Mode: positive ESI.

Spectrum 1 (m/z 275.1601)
84.9598 <4>; 112.0754 <4>; 139.0866 <100> "C7H11N2O+"; 140.0704 <4>; 154.0863 <28> "C8H12NO2+"; 163.0867 <29> "C9H11N2O+"; 181.0973 <52> "C9H13N2O2+ (C3H10O3 lost)"; 183.1127 <10> "C9H15N2O2+ (C3H8O3 lost)"; 201.1229 <9> "C9H17N2O3+ (C3H6O2 lost)"; 210.9510 <15>; 215.1395 <11> "C10H19N2O3+ (C2H4O2 lost)"; 225.1230 <4>; 228.9614 <8>; 233.1496 <20> "C10H21N2O4+ (C2H2O lost)"; 257.1509 <5>
ID: Composition C12H23N2O5+; not identified further. Estimated probability 0.95. Elutes at 114 s.

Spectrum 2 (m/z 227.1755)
83.0856 <5> "C6H11+"; 84.9596 <3>; 100.1121 <100> "C6H14N+"; 163.0024 <7>; 209.1296 <3>; 209.1650 <33> "C12H21N2O+ (H2O lost)"; 227.1754 <47> "precursor"
ID: Composition C12H23N2O2+; not identified further. Estimated probability 1.00. Elutes at 116 s.

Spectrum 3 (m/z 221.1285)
90.9765 <1>; 130.0651 <1> "C9H8N+ (C3H9NO2 lost)"; 147.9842 <1>; 157.0760 <1> "C10H9N2+ (C2H8O2 lost)"; 158.0591 <3> "C10H8NO+ (C2H9NO lost)"; 159.0651 <1>; 159.0920 <1> "C10H11N2+ (C2H6O2 lost)"; 160.0753 <2> "C10H10NO+ (C2H7NO lost)"; 162.0908 <1> "C10H12NO+ (C2H5NO lost)"; 175.0867 <8> "C10H11N2O+ (C2H6O lost)"; 175.1106 <1>; 176.1061 <1> "C11H14NO+ (CH3NO lost)"; 177.0661 <1> "C9H9N2O2+ (C3H8 lost)"; 177.1016 <2> "C10H13N2O+ (C2H4O lost)"; 178.1090 <1>; 179.1171 <1> "C10H15N2O+ (C2H2O lost)"; 193.0975 <3> "C10H13N2O2+ (C2H4 lost)"; 203.0812 <8>; 203.1185 <8> "C12H15N2O+ (H2O lost)"; 204.1008 <1>; 204.1391 <1>; 221.1283 <100> "precursor"
ID: Composition C12H17N2O2+; not identified further. Estimated probability 0.99. Elutes at 117 s.

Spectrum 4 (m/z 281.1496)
81.0451 <1>; 122.0715 <3>; 123.0791 <8>; 165.0771 <2>; 220.0601 <1>; 221.1284 <2> "C12H17N2O2+ (C2H4O2 lost)"; 234.9613 <1>; 245.1287 <29> "C14H17N2O2+ (2 H2O lost)"; 263.1391 <23> "C14H19N2O3+ (H2O lost)"; 264.1227 <1>; 281.1500 <100> "precursor"
ID: Composition C14H21N2O4+; not identified further. Estimated probability 1.00. Elutes at 118 s.

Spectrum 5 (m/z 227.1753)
83.0856 <4>; 84.9595 <4>; 100.1121 <100> "C6H14N+"; 163.0023 <7>; 209.1650 <29> "C12H21N2O+ (H2O lost)"; 227.1754 <46> "precursor"
ID: Composition C12H23N2O2+; not identified further. Estimated probability 1.00. Elutes at 122 s.

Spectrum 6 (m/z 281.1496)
122.0710 <1>; 123.0793 <2>; 245.1285 <30> "C14H17N2O2+ (2 H2O lost)"; 263.1390 <23> "C14H19N2O3+ (H2O lost)"; 264.1235 <1> "C14H18NO4+ (NH3 lost)"; 281.1497 <100> "precursor"
ID: Composition C14H21N2O4+; not identified further. Estimated probability 1.00. Elutes at 123 s.

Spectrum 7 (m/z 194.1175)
105.0699 <1>; 107.0490 <1> "C7H7O+ (C4H9NO lost)"; 111.9683 <1>; 120.0806 <1>; 129.9789 <2>; 130.0168 <3>; 134.0963 <2> "C9H12N+ (C2H4O2 lost)"; 135.0440 <15> "C8H7O2+ (C3H9N lost)"; 141.9704 <2>; 142.9781 <1>; 147.1169 <25>; 148.1120 <5> "C10H14N+ (CH2O2 lost)"; 149.0711 <6>; 152.0704 <1> "C8H10NO2+ (C3H6 lost)"; 159.1170 <2>; 162.0911 <2> "C10H12NO+ (CH4O lost)"; 166.0862 <5> "C9H12NO2+ (C2H4 lost)"; 170.9733 <2>; 176.0703 <2>; 176.1070 <36> "C11H14NO+ (H2O lost)"; 176.1436 <1>; 194.1175 <100> "precursor"
ID: Composition C11H16NO2+; not identified further. Estimated probability 1.00. Elutes at 127 s.

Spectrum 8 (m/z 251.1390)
79.0544 <1> "C6H7+"; 88.0394 <2> "C3H6NO2+"; 95.0491 <1> "C6H7O+"; 139.0760 <1> "C8H11O2+"; 146.0600 <9> "C9H8NO+"; 183.1018 <1> "C10H15O3+ (C3H4N2 lost)"; 188.1071 <2> "C12H14NO+ (CH5NO2 lost)"; 189.1388 <7> "C12H17N2+ (CH2O3 lost)"; 190.1230 <1> "C12H16NO+ (CH3NO2 lost)"; 191.1182 <1> "C11H15N2O+ (C2H4O2 lost)"; 205.1338 <3> "C12H17N2O+ (CH2O2 lost)"; 206.0813 <1> "C11H12NO3+ (C2H7N lost)"; 206.1180 <1> "C12H16NO2+ (CH3NO lost)"; 207.1123 <1> "C11H15N2O2+ (C2H4O lost)"; 207.1494 <2> "C12H19N2O+ (CO2 lost)"; 221.1293 <2> "C12H17N2O2+ (CH2O lost)"; 223.1445 <1> "C12H19N2O2+ (CO lost)"; 233.0948 <2>; 233.1288 <12> "C13H17N2O2+ (H2O lost)"; 233.1658 <1>; 234.1130 <3> "C13H16NO3+ (NH3 lost)"; 251.1400 <100> "precursor"
ID: Ion C13H19N2O3+, likely [M+H]+ of C13H18N2O3; structure open. Estimated probability 0.71. Elutes at 128 s.
Candidates for C13H18N2O3 [M+H]+, with the chance of each: 30% Cladosin C (major tautomer), CC(C)=C1NC(=O)C(C(=N)C=CCC(C)O)=C1O | 70% something else

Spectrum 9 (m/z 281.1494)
245.1286 <32> "C14H17N2O2+ (2 H2O lost)"; 263.1390 <24> "C14H19N2O3+ (H2O lost)"; 264.1216 <2>; 281.1496 <100> "precursor"
ID: Composition C14H21N2O4+; not identified further. Estimated probability 0.99. Elutes at 129 s.
Candidates for C14H20N2O4 [M+H]+, with the chance of each: 16% NCCCC(NC(Cc1ccccc1)C(=O)O)C(=O)O | 9% 2,5-bis(propylamino)terephthalic acid, CCCNc1cc(C(=O)O)c(NCCC)cc1C(=O)O | 75% something else

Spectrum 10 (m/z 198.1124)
112.0758 <4> "C6H10NO+ (C4H6O2 lost)"; 120.0444 <4>; 123.0677 <6>; 151.0627 <13> "C8H9NO2+•"; 166.0862 <100> "C9H12NO2+ (CH4O lost)"; 180.1380 <7>; 198.1120 <12> "precursor"
ID: Ion C10H16NO3+, likely [M+H]+ of C10H15NO3; structure open. Estimated probability 0.96. Elutes at 131 s.

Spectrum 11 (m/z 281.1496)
101.0597 <2> "C5H9O2+"; 122.0709 <2>; 124.0758 <4> "C7H10NO+"; 163.0867 <2> "C9H11N2O+"; 180.0880 <2>; 193.1339 <6> "C11H17N2O+ (C3H4O3 lost)"; 207.1133 <3> "C11H15N2O2+ (C3H6O2 lost)"; 217.1335 <2> "C13H17N2O+ (CH2O2 + H2O lost)"; 219.1487 <2> "C13H19N2O+ (CH2O3 lost)"; 220.0606 <3>; 221.0935 <2>; 221.1295 <2> "C12H17N2O2+ (C2H4O2 lost)"; 234.9612 <2>; 235.1440 <4> "C13H19N2O2+ (CH2O2 lost)"; 237.1229 <3> "C12H17N2O3+ (C2H4O lost)"; 240.1225 <2> "C12H18NO4+ (C2H3N lost)"; 245.1292 <12> "C14H17N2O2+ (2 H2O lost)"; 249.1224 <2>; 263.1045 <2>; 263.1386 <27> "C14H19N2O3+ (H2O lost)"; 264.1241 <3> "C14H18NO4+ (NH3 lost)"; 281.1505 <100> "precursor"
ID: Composition C14H21N2O4+; not identified further. Estimated probability 0.91. Elutes at 137 s.

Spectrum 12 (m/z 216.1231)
81.0336 <5> "C5H5O+"; 83.0492 <6> "C5H7O+"; 84.0446 <5> "C4H6NO+"; 85.0649 <9> "C5H9O+"; 97.0648 <5> "C6H9O+"; 98.0601 <100> "C5H8NO+"; 100.0756 <5> "C5H10NO+"; 112.0756 <10> "C6H10NO+"; 113.0596 <44> "C6H9O2+"; 124.0757 <22> "C7H10NO+ (C3H8O3 lost)"; 125.0596 <27> "C7H9O2+ (C3H9NO2 lost)"; 130.0862 <5> "C6H12NO2+ (C4H6O2 lost)"; 139.0751 <7> "C8H11O2+ (C2H7NO2 lost)"; 140.0706 <76> "C7H10NO2+ (C3H8O2 lost)"; 142.0861 <26> "C7H12NO2+ (C3H6O2 lost)"; 156.1020 <44> "C8H14NO2+ (C2H4O2 lost)"; 157.0863 <7> "C8H13O3+ (C2H5NO lost)"; 166.0863 <23> "C9H12NO2+ (CH6O2 lost)"; 172.0972 <18> "C8H14NO3+ (C2H4O lost)"; 184.0968 <27> "C9H14NO3+ (CH4O lost)"; 198.1122 <9> "C10H16NO3+ (H2O lost)"; 216.1204 <47>
ID: Composition C10H18NO4+; not identified further. Estimated probability 1.00. Elutes at 139 s.

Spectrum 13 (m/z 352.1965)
83.0493 <12> "C5H7O+"; 84.0446 <6> "C4H6NO+"; 85.0285 <34> "C4H5O2+"; 87.0443 <7> "C4H7O2+"; 88.0757 <22> "C4H10NO+"; 97.0648 <24> "C6H9O+"; 98.0600 <10> "C5H8NO+"; 101.0598 <6> "C5H9O2+"; 111.0440 <8> "C6H7O2+"; 112.0758 <10> "C6H10NO+"; 113.0597 <6> "C6H9O2+"; 118.0861 <8> "C5H12NO2+"; 125.0599 <8> "C7H9O2+"; 128.0705 <8> "C6H10NO2+"; 142.0866 <10> "C7H12NO2+"; 143.0704 <29> "C7H11O3+"; 160.0969 <100> "C7H14NO3+"; 174.1125 <92> "C8H16NO3+"; 192.1232 <8> "C8H18NO4+"; 279.0945 <9>; 320.1711 <12> "C14H26NO7+ (CH4O lost)"; 334.1843 <12>
ID: Composition C15H30NO8+; not identified further. Likely class: Organooxygen compounds. Estimated probability 1.00. Elutes at 140 s.

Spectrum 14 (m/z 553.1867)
79.0544 <24>; 81.0337 <64>; 81.0701 <21> "C6H9+"; 83.0493 <42> "C5H7O+"; 85.0285 <22> "C4H5O2+"; 91.0542 <29> "C7H7+"; 97.0285 <50> "C5H5O2+"; 105.0696 <27> "C8H9+"; 107.0491 <30> "C7H7O+"; 111.0439 <25> "C6H7O2+"; 113.0235 <22> "C5H5O3+"; 131.0854 <76> "C10H11+"; 165.0906 <31> "C10H13O2+"; 181.0498 <43> "C9H9O4+"; 189.0497 <34>; 191.0296 <31>; 195.0653 <34>; 199.0595 <37>; 215.0658 <53> "C14H9F2+"; 233.0768 <49>; 535.1754 <66> "C24H21F2N10O3+ (H2O lost)"; 553.1865 <100> "precursor"
ID: Formula C24H22F2N10O4 ([M+H]+), rings plus double bonds: 18. No structure assigned. Elutes at 141 s.

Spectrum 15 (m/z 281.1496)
101.0597 <3> "C5H9O2+"; 109.0649 <2> "C7H9O+"; 124.0759 <5> "C7H10NO+"; 176.1073 <4> "C11H14NO+"; 179.1183 <4> "C10H15N2O+"; 190.0864 <2> "C11H12NO2+ (C3H9NO2 lost)"; 193.1336 <13> "C11H17N2O+ (C3H4O3 lost)"; 194.1185 <2> "C11H16NO2+ (C3H5NO2 lost)"; 207.1128 <5> "C11H15N2O2+ (C3H6O2 lost)"; 217.1338 <2> "C13H17N2O+ (CH2O2 + H2O lost)"; 219.1487 <5> "C13H19N2O+ (CH2O3 lost)"; 221.0625 <2>; 231.1122 <2> "C13H15N2O2+ (CH6O2 lost)"; 235.1450 <4> "C13H19N2O2+ (CH2O2 lost)"; 237.1242 <6> "C12H17N2O3+ (C2H4O lost)"; 240.1231 <2> "C12H18NO4+ (C2H3N lost)"; 245.1295 <8> "C14H17N2O2+ (2 H2O lost)"; 249.1235 <2> "C13H17N2O3+ (CH4O lost)"; 263.1046 <2>; 263.1392 <29> "C14H19N2O3+ (H2O lost)"; 264.1234 <2> "C14H18NO4+ (NH3 lost)"; 281.1505 <100> "precursor"
ID: Composition C14H21N2O4+; not identified further. Estimated probability 0.91. Elutes at 143 s.

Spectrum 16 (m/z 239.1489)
89.0597 <100> "C4H9O2+"; 107.0703 <4>; 114.0661 <6>; 126.0914 <11>; 133.0859 <39> "C6H13O3+"; 151.0967 <4>; 177.1132 <4>; 195.1229 <3>; 207.1127 <10>; 221.1287 <10>; 221.1625 <3>
ID: Composition C10H23O6+; not identified further. Likely class: Organooxygen compounds. May be an in-source fragment. Estimated probability 1.00. Elutes at 144 s.

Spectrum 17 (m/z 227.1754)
79.0544 <2> "C6H7+"; 96.0808 <20> "C6H10N+"; 100.1121 <5> "C6H14N+"; 113.1073 <3> "C6H13N2+"; 114.0914 <14> "C6H12NO+"; 115.0754 <1>; 209.1650 <23> "C12H21N2O+ (H2O lost)"; 227.1756 <100> "precursor"
ID: Composition C12H23N2O2+; not identified further. Estimated probability 0.99. Elutes at 146 s.

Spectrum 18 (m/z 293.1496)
85.0286 <4> "C4H5O2+"; 87.0442 <3> "C4H7O2+"; 99.0442 <3> "C5H7O2+"; 111.0443 <2> "C6H7O2+"; 113.0597 <8> "C6H9O2+"; 127.0393 <2> "C6H7O3+"; 129.0550 <2> "C6H9O3+"; 131.0854 <2> "C10H11+"; 138.0550 <2> "C7H8NO2+"; 139.0388 <4> "C7H7O3+"; 153.0557 <1>; 154.0860 <2> "C8H12NO2+"; 169.0501 <2> "C8H9O4+"; 231.1492 <1> "C14H19N2O+ (CH2O3 lost)"; 247.1438 <3> "C14H19N2O2+ (CH2O2 lost)"; 252.1229 <2> "C13H18NO4+ (C2H3N lost)"; 257.1287 <3> "C15H17N2O2+ (2 H2O lost)"; 261.1230 <4> "C14H17N2O3+ (CH4O lost)"; 263.1396 <3> "C14H19N2O3+ (CH2O lost)"; 275.1389 <8> "C15H19N2O3+ (H2O lost)"; 276.1243 <4>; 293.1506 <100> "precursor"
ID: Ion formula probably C15H21N2O4+. Estimated probability 0.54. Elutes at 148 s.
Candidates for C15H20N2O4 [M+H]+, with the chance of each: 10% Epiderstatin, CC1CC(C)C(O)=NC1=CC(=O)CC1CC(=O)N=C(O)C1 | 90% something else

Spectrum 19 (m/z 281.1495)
124.0758 <9> "C7H10NO+"; 126.0915 <2> "C7H12NO+"; 133.1012 <1> "C10H13+"; 136.0619 <1>; 140.0704 <2> "C7H10NO2+"; 158.0812 <1> "C7H12NO3+"; 176.1076 <4> "C11H14NO+"; 178.1105 <2>; 194.1173 <2> "C11H16NO2+ (C3H5NO2 lost)"; 207.1127 <1> "C11H15N2O2+ (C3H6O2 lost)"; 218.1181 <2> "C13H16NO2+ (CH5NO2 lost)"; 219.1489 <2> "C13H19N2O+ (CH2O3 lost)"; 220.1337 <2> "C13H18NO2+ (CH3NO2 lost)"; 221.0626 <2>; 221.1299 <1>; 235.1431 <2>; 236.1281 <2> "C13H18NO3+ (CH3NO lost)"; 245.1288 <19> "C14H17N2O2+ (2 H2O lost)"; 249.1231 <2> "C13H17N2O3+ (CH4O lost)"; 263.1394 <23> "C14H19N2O3+ (H2O lost)"; 264.1210 <3>; 281.1503 <100> "precursor"
ID: Composition C14H21N2O4+; not identified further. Estimated probability 0.96. Elutes at 149 s.

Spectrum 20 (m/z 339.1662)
137.0710 <4> "C7H9N2O+"; 153.0661 <4> "C7H9N2O2+"; 154.0977 <3> "C7H12N3O+"; 164.0818 <3> "C8H10N3O+"; 182.0922 <2>; 197.0556 <2>; 209.0555 <7> "C9H9N2O4+"; 226.0824 <53> "C9H12N3O4+"; 236.0665 <2>; 249.1716 <4> "C13H21N4O+ (C2H2O4 lost)"; 250.1550 <3> "C13H20N3O2+ (C2H3NO3 lost)"; 267.1812 <10> "C13H23N4O2+ (C2O3 lost)"; 277.1661 <12> "C14H21N4O2+ (CH2O3 lost)"; 293.1600 <4> "C14H21N4O3+ (CH2O2 lost)"; 295.1765 <2>; 321.1549 <10> "C15H21N4O4+ (H2O lost)"; 322.1336 <2>; 339.1660 <100> "precursor"
ID: Ion formula probably C15H23N4O5+. Estimated probability 0.81. Elutes at 150 s.

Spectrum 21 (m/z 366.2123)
83.0494 <6> "C5H7O+"; 85.0286 <4>; 86.0602 <4>; 88.0759 <10> "C4H10NO+"; 96.0808 <5> "C6H10N+"; 98.0601 <6> "C5H8NO+"; 100.0758 <7> "C5H10NO+"; 102.0912 <3>; 111.0442 <6> "C6H7O2+"; 112.0757 <10> "C6H10NO+"; 114.0914 <6> "C6H12NO+"; 124.0758 <9> "C7H10NO+"; 128.0706 <5> "C6H10NO2+"; 130.0864 <4>; 142.0864 <8> "C7H12NO2+"; 156.1022 <6> "C8H14NO2+"; 170.0816 <3>; 174.1125 <100> "C8H16NO3+"; 188.0919 <6> "C8H14NO4+"; 188.1283 <5> "C9H18NO3+"; 316.1396 <4>; 334.1846 <8>
ID: Ion C16H32NO8+, likely [M+H]+ of C16H31NO8; structure open. Likely class: Organooxygen compounds. Estimated probability 0.93. Elutes at 150 s.

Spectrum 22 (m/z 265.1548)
97.0282 <1> "C5H5O2+"; 136.0759 <1> "C8H10NO+"; 159.0802 <1> "C11H11O+"; 176.1082 <1>; 179.0816 <1> "C9H11N2O2+ (C5H10O lost)"; 182.9026 <1>; 187.1110 <1> "C13H15O+ (CH6N2O2 lost)"; 188.1073 <1> "C12H14NO+ (C2H7NO2 lost)"; 192.1008 <1>; 202.0859 <1> "C12H12NO2+ (C2H9NO lost)"; 220.1334 <1> "C13H18NO2+ (CH3NO lost)"; 221.1284 <12> "C12H17N2O2+ (C2H4O lost)"; 221.1631 <1>; 224.1283 <1> "C12H18NO3+ (C2H3N lost)"; 233.1285 <2> "C13H17N2O2+ (CH4O lost)"; 247.1087 <4>; 247.1446 <13> "C14H19N2O2+ (H2O lost)"; 247.1718 <1>; 247.1813 <1>; 248.0922 <1>; 248.1284 <2> "C14H18NO3+ (NH3 lost)"; 265.1557 <100> "precursor"
ID: Composition C14H21N2O3+; not identified further. Estimated probability 0.99. Elutes at 151 s.

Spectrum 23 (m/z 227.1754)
79.0544 <2> "C6H7+"; 96.0807 <20> "C6H10N+"; 97.0648 <1>; 100.1120 <5> "C6H14N+"; 113.1073 <3> "C6H13N2+"; 114.0913 <13> "C6H12NO+"; 115.0753 <1> "C6H11O2+"; 209.1649 <24> "C12H21N2O+ (H2O lost)"; 227.1755 <100> "precursor"
ID: Composition C12H23N2O2+; not identified further. Estimated probability 0.99. Elutes at 152 s.

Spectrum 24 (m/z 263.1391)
81.0338 <1> "C5H5O+"; 95.0492 <1> "C6H7O+"; 96.0807 <2> "C6H10N+"; 111.0440 <1> "C6H7O2+"; 112.0758 <1> "C6H10NO+"; 186.0908 <1> "C12H12NO+ (C2H7NO2 lost)"; 201.1387 <4> "C13H17N2+ (CH2O3 lost)"; 203.1176 <3> "C12H15N2O+ (C2H4O2 lost)"; 204.1023 <1> "C12H14NO2+ (C2H5NO lost)"; 217.1345 <4> "C13H17N2O+ (CH2O2 lost)"; 218.1181 <2> "C13H16NO2+ (CH3NO lost)"; 219.1134 <1> "C12H15N2O2+ (C2H4O lost)"; 219.1494 <2> "C13H19N2O+ (CO2 lost)"; 227.1172 <1> "C14H15N2O+ (2 H2O lost)"; 228.1019 <1> "C14H14NO2+ (H2O + NH3 lost)"; 231.1127 <9> "C13H15N2O2+ (CH4O lost)"; 235.1446 <2> "C13H19N2O2+ (CO lost)"; 245.0919 <2>; 245.1291 <14> "C14H17N2O2+ (H2O lost)"; 245.1666 <1>; 246.1126 <2> "C14H16NO3+ (NH3 lost)"; 263.1401 <100> "precursor"
ID: Composition C14H19N2O3+; not identified further. Estimated probability 0.99. Elutes at 155 s.

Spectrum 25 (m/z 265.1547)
97.0282 <1> "C5H5O2+"; 125.0707 <1> "C6H9N2O+"; 136.0759 <1> "C8H10NO+"; 162.0911 <1> "C10H12NO+"; 179.0818 <1> "C9H11N2O2+ (C5H10O lost)"; 192.1017 <1> "C11H14NO2+ (C3H7NO lost)"; 205.1343 <1> "C12H17N2O+ (C2H4O2 lost)"; 206.1172 <2> "C12H16NO2+ (C2H5NO lost)"; 217.1328 <1> "C13H17N2O+ (CH4O2 lost)"; 219.1119 <1> "C12H15N2O2+ (C2H6O lost)"; 220.0967 <1> "C12H14NO3+ (C2H7N lost)"; 221.1286 <14> "C12H17N2O2+ (C2H4O lost)"; 223.1079 <1> "C11H15N2O3+ (C3H6 lost)"; 230.1174 <1> "C14H16NO2+ (H2O + NH3 lost)"; 233.0906 <1>; 233.1280 <2> "C13H17N2O2+ (CH4O lost)"; 235.1437 <1> "C13H19N2O2+ (CH2O lost)"; 247.1068 <3>; 247.1447 <9> "C14H19N2O2+ (H2O lost)"; 248.0910 <1>; 248.1285 <4> "C14H18NO3+ (NH3 lost)"; 265.1548 <100> "precursor"
ID: Composition C14H21N2O3+; not identified further. Estimated probability 0.99. Elutes at 157 s.

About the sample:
Source given for the study: environmental samples
Instrument: Q Exactive
Sample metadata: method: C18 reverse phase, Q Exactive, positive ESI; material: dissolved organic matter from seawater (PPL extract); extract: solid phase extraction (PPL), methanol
Study: Lab ETNP 2017 and 2018
Keywords: DOM, marine metabolomes
